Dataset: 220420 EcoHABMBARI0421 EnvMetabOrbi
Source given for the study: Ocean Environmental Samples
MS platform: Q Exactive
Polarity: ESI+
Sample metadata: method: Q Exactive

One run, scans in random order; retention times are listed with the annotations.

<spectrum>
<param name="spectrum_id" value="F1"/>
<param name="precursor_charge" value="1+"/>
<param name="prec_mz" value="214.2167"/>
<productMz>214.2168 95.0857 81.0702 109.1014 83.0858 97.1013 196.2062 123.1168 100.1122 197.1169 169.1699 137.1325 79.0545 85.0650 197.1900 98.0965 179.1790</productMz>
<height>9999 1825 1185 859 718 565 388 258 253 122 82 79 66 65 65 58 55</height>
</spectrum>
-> Main product ions: 95.0857 C7H11+, 81.0702 C6H9+. C13H28NO+; most likely C13H27NO as [M+H]+. No structure assigned. RT 493 s.
Structure candidates for C13H27NO [M+H]+, most likely first: 2-aminotridec-4-en-1-ol, CCCCCCCCC=CCC(N)CO: 23%; 13-aminotridecan-2-one, CC(=O)CCCCCCCCCCCN: 13%; 11-(oxiran-2-yl)undecan-1-amine, NCCCCCCCCCCCC1CO1: 8%; something else: 56%

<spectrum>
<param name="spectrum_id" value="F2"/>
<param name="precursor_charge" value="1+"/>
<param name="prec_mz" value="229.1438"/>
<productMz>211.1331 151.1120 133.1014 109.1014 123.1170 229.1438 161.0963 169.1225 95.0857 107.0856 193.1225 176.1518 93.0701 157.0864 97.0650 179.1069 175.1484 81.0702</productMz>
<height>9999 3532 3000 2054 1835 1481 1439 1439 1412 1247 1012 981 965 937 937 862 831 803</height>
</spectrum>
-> Main product ions: 211.1331 C12H19O3+, 161.0963 C11H13O+, 151.1120 C10H15O+, 133.1014 C10H13+, 123.1170 C9H15+, 109.1014 C8H13+. C12H21O4+; most likely C12H20O4 as [M+H]+. No structure assigned. RT 474 s.

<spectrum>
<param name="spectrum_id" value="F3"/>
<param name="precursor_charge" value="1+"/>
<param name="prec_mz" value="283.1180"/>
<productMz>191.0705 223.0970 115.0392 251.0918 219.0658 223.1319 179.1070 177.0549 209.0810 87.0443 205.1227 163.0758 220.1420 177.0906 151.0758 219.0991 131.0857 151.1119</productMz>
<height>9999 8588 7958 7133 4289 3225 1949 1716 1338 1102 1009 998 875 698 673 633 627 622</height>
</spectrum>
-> Fragment formulas: 251.0918 C13H15O5+, 223.0970 C12H15O4+, 191.0705 C11H11O3+, 115.0392 C5H7O3+. C14H19O6+; most likely C14H18O6 as [M+H]+. No structure assigned. RT 441 s.

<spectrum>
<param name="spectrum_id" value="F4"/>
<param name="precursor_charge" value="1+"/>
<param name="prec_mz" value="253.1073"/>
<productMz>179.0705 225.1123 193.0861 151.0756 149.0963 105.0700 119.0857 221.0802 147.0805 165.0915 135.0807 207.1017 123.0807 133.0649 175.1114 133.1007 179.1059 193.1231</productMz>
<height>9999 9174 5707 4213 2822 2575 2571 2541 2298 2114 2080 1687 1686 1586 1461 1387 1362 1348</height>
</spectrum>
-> Main product ions: 225.1123 C12H17O4+, 193.0861 C11H13O3+, 179.0705 C10H11O3+, 151.0756 C9H11O2+. The ion is C13H17O5+. RT 483 s.

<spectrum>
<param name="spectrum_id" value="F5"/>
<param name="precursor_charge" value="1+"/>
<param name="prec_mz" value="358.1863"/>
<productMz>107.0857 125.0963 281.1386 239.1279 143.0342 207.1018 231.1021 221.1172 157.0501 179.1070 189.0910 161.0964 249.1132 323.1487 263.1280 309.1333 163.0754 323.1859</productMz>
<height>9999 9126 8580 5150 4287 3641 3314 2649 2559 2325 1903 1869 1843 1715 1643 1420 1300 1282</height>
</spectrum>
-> Fragments: 281.1386 C15H21O5+, 125.0963 C8H13O+, 107.0857 C8H11+. C17H28NO7+; most likely C17H24O7 as [M+NH4]+. No structure assigned. RT 432 s.

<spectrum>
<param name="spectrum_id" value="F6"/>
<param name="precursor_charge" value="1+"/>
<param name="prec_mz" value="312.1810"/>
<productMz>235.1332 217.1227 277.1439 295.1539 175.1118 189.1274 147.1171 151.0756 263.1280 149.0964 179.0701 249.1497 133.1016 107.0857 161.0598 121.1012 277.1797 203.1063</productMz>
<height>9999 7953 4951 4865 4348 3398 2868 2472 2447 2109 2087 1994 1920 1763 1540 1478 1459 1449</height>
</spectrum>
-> Fragments: 295.1539 C16H23O5+, 277.1439 C16H21O4+, 235.1332 C14H19O3+, 217.1227 C14H17O2+. C16H26NO5+; most likely C16H22O5 as [M+NH4]+. No structure assigned. RT 482 s.

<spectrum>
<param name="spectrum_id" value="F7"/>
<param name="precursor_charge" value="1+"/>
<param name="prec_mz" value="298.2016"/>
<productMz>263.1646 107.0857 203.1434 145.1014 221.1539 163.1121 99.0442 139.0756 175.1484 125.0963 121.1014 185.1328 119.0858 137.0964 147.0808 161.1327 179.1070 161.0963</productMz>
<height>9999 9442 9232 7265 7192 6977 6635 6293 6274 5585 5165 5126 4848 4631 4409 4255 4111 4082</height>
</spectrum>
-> Assigned ions: 263.1646 C16H23O3+, 221.1539 C14H21O2+, 203.1434 C14H19O+, 163.1121 C11H15O+, 145.1014 C11H13+, 107.0857 C8H11+. The ion is C16H28NO4+. RT 460 s.

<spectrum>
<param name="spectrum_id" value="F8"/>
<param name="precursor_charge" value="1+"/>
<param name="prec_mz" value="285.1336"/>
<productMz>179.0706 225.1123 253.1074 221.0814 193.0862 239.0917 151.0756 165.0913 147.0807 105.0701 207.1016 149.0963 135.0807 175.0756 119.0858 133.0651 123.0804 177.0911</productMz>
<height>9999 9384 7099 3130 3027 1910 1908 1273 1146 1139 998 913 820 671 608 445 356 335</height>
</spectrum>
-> Fragments: 225.1123 C12H17O4+, 179.0706 C10H11O3+. C14H21O6+; most likely C14H20O6 as [M+H]+. No structure assigned. RT 482 s.

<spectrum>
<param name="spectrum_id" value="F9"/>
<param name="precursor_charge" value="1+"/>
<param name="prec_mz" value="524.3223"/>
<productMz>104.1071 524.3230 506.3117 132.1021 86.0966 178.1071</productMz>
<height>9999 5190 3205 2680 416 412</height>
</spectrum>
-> Peaks explained: 506.3117 C28H44NO7+, 178.1071 C7H16NO4+, 132.1021 C6H14NO2+, 104.1071 C5H14NO+, 86.0966 C5H12N+. Best ion formula, uncertain: C28H46NO8+. RT 453 s.

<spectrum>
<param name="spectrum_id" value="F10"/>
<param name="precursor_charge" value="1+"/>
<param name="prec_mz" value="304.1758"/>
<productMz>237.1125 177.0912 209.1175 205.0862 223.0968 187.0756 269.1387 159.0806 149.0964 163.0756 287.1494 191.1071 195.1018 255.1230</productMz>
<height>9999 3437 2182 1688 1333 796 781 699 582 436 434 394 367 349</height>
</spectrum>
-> C14H26NO6+; most likely C14H22O6 as [M+NH4]+. No structure assigned. RT 403 s.

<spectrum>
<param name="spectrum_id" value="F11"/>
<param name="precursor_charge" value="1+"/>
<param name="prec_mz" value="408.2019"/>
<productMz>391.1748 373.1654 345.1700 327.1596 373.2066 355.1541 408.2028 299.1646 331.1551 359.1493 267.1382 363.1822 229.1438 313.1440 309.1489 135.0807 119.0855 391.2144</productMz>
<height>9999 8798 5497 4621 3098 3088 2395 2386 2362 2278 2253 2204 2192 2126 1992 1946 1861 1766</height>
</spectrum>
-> Main product ions: 391.1748 C21H27O7+, 373.1654 C21H25O6+. C21H30NO7+; most likely C21H26O7 as [M+NH4]+. No structure assigned. RT 409 s.

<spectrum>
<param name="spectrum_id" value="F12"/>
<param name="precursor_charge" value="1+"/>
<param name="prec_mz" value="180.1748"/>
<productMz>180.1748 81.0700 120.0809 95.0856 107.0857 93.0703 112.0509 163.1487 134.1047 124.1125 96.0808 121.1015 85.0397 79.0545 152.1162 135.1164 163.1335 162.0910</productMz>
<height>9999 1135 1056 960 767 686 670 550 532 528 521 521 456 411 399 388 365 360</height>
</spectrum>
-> Peaks explained: 107.0857 C8H11+, 95.0856 C7H11+, 81.0700 C6H9+. The ion is C12H22N+. RT 434 s.

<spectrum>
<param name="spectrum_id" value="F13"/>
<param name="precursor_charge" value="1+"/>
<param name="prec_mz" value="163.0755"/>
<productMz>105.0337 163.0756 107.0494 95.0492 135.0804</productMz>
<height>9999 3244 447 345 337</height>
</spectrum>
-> Assigned ions: 107.0494 C7H7O+, 105.0337 C7H5O+. The ion is C10H11O2+. RT 448 s.

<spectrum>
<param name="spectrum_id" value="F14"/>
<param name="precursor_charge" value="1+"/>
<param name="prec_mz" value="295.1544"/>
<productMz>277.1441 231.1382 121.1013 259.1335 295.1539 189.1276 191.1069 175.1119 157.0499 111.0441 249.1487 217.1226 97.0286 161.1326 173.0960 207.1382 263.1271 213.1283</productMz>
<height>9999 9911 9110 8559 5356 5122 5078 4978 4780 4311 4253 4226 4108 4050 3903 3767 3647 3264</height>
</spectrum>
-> Assigned ions: 277.1441 C16H21O4+, 259.1335 C16H19O3+, 231.1382 C15H19O2+, 121.1013 C9H13+. C16H23O5+; most likely C16H22O5 as [M+H]+. No structure assigned. RT 407 s.

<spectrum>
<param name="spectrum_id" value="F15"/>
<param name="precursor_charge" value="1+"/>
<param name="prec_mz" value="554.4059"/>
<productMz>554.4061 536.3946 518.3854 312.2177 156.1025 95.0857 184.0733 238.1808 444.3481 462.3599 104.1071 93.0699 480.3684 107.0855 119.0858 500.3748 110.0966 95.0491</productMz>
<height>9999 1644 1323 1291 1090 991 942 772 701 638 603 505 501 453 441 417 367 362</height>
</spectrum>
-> Peaks explained: 536.3946 C31H54NO6+, 518.3854 C31H52NO5+, 312.2177 C17H30NO4+. Ion C31H56NO7+; neutral C31H55NO7, RDBE 5; structure open. RT 474 s.

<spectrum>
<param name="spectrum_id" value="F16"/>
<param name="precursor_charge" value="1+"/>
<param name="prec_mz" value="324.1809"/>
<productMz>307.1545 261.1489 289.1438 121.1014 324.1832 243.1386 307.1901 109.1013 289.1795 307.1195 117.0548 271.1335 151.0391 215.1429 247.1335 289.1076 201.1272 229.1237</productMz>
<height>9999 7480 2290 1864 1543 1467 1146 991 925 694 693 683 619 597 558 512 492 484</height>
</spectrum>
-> Fragment formulas: 307.1545 C17H23O5+, 289.1438 C17H21O4+, 261.1489 C16H21O3+, 243.1386 C16H19O2+, 121.1014 C9H13+, 109.1013 C8H13+. C17H26NO5+; most likely C17H22O5 as [M+NH4]+. No structure assigned. RT 406 s.

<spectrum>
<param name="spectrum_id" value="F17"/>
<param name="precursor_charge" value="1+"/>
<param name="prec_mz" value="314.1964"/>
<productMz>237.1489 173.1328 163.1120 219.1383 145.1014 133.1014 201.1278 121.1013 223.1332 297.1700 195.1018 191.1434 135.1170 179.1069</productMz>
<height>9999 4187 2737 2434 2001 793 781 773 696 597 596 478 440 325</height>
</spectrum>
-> Main product ions: 237.1489 C14H21O3+, 219.1383 C14H19O2+, 173.1328 C13H17+, 163.1120 C11H15O+, 145.1014 C11H13+, 133.1014 C10H13+. The ion is C16H28NO5+. RT 494 s.

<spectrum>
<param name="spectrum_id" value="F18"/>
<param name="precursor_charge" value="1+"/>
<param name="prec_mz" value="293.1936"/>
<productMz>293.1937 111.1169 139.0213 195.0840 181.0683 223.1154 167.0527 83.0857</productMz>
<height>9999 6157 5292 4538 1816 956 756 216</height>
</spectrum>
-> The ion is C18H29OS+. RT 420 s.

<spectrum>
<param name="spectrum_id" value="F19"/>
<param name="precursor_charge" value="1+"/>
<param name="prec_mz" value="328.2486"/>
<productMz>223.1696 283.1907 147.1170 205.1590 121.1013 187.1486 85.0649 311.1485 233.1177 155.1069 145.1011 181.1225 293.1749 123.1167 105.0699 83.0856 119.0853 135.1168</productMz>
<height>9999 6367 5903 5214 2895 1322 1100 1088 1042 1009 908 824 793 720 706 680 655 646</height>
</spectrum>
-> Peaks explained: 283.1907 C16H27O4+, 223.1696 C14H23O2+, 155.1069 C9H15O2+, 147.1170 C11H15+, 121.1013 C9H13+, 85.0649 C5H9O+. C18H34NO4+; most likely C18H30O4 as [M+NH4]+. No structure assigned. RT 493 s.

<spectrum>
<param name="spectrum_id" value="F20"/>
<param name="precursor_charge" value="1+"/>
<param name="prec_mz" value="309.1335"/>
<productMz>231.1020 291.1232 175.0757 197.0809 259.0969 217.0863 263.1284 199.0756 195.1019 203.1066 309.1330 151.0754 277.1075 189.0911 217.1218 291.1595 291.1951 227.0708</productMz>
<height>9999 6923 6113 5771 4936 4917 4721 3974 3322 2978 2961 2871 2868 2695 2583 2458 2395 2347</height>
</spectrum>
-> Peaks explained: 291.1232 C16H19O5+, 231.1020 C14H15O3+, 175.0757 C11H11O2+. C16H21O6+; most likely C16H20O6 as [M+H]+. No structure assigned. Class: Prenol lipids. RT 436 s.
Structure candidates for C16H20O6 [M+H]+, most likely first: COC1=C(OC)C(=O)C(CCC2(C)CCC(=O)O2)=C(C)C1=O: 30%; COC1=C(OC)C(=O)C(CC=C(C)CCC(=O)O)=C(C)C1=O: 17%; COCC12C(=O)C(OC)=CC(=O)C1CC=C(C)C2CC(=O)O: 9%; C=CCC1=C(C(C)(C)CC(=O)O)C(=O)C(OC)=C(OC)C1=O: 4%; something else: 40%

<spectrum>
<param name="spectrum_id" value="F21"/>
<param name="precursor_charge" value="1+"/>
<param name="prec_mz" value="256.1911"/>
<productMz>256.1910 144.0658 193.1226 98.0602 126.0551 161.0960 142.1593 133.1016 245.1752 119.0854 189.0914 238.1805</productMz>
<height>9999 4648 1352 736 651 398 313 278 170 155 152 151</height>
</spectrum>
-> Fragment formulas: 193.1226 C12H17O2+, 144.0658 C6H10NO3+, 126.0551 C6H8NO2+, 98.0602 C5H8NO+. The ion is C14H26NO3+. RT 467 s.

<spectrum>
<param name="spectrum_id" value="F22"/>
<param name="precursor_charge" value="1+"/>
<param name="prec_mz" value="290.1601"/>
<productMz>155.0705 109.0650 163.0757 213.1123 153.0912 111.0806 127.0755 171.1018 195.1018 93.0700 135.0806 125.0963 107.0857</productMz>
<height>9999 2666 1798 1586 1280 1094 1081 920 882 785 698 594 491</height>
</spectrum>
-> The ion is C13H24NO6+. RT 423 s.

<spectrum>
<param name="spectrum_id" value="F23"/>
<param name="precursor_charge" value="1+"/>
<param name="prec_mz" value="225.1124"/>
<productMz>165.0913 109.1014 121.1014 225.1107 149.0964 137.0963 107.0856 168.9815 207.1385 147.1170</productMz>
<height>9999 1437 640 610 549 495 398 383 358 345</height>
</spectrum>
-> Peaks explained: 165.0913 C10H13O2+, 109.1014 C8H13+. The ion is C12H17O4+. RT 422 s.

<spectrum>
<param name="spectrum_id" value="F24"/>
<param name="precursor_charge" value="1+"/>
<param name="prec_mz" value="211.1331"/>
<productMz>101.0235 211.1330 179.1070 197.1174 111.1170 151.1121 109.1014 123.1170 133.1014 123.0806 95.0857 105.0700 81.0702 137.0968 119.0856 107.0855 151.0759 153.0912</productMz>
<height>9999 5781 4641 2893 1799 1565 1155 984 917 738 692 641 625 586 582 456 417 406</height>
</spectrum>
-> The ion is C12H19O3+. RT 472 s.

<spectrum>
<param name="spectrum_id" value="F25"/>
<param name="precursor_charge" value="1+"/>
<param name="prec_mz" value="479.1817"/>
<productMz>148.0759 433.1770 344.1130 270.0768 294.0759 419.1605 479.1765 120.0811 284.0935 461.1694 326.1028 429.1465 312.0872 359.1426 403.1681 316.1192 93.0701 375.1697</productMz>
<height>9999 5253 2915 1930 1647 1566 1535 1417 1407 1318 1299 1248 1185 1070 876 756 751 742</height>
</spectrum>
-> Fragment formulas: 433.1770 C25H25N2O5+, 344.1130 C18H18NO6+, 270.0768 C15H12NO4+, 148.0759 C9H10NO+. C26H27N2O7+; most likely C26H26N2O7 as [M+H]+. No structure assigned. RT 443 s.

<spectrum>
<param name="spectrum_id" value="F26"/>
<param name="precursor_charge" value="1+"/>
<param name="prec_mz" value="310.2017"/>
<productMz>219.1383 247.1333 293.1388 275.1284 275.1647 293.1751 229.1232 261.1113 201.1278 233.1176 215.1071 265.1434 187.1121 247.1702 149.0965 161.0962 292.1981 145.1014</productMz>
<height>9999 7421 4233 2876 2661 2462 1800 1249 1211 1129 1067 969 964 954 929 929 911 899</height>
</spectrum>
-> Assigned ions: 275.1647 C17H23O3+, 247.1333 C15H19O3+, 219.1383 C14H19O2+. C17H28NO4+; most likely C17H24O4 as [M+NH4]+. No structure assigned. RT 442 s.

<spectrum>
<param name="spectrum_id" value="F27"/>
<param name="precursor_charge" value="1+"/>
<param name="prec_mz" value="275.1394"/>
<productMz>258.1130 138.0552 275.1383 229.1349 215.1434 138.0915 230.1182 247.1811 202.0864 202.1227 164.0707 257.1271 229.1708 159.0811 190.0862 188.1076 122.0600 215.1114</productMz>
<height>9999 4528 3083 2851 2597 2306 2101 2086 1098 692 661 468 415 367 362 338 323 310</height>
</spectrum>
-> Peaks explained: 258.1130 C15H16NO3+, 138.0552 C7H8NO2+. C15H19N2O3+; most likely C15H18N2O3 as [M+H]+. No structure assigned. RT 428 s.
